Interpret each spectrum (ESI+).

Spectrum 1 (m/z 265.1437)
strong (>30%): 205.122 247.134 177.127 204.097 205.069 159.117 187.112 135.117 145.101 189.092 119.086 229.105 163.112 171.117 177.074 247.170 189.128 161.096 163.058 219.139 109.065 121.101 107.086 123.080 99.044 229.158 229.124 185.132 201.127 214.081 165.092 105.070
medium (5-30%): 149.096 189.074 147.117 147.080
Assigned ions: 247.134 C15H19O3+, 205.122 C13H17O2+, 187.112 C13H15O+, 177.127 C12H17O+, 159.117 C12H15+, 135.117 C10H15+. Ion formula C15H21O4+; adduct and structure open. Retention time: 6.6 min.

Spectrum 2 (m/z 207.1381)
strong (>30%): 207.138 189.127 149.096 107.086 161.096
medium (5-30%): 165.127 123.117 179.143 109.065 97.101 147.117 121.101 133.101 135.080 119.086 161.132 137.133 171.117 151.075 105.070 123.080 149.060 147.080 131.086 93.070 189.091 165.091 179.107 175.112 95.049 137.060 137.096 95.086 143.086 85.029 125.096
Ion formula C13H19O2+; adduct and structure open. Retention time: 6.6 min.

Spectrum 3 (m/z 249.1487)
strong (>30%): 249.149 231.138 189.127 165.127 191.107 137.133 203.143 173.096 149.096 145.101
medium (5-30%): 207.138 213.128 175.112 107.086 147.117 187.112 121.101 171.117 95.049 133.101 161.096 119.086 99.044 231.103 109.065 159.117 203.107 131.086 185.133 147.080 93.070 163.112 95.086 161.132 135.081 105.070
Ion formula C15H21O3+; adduct and structure open. Retention time: 6.6 min.

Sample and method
Source given for the study: environmental samples
Instrument: Q Exactive
Study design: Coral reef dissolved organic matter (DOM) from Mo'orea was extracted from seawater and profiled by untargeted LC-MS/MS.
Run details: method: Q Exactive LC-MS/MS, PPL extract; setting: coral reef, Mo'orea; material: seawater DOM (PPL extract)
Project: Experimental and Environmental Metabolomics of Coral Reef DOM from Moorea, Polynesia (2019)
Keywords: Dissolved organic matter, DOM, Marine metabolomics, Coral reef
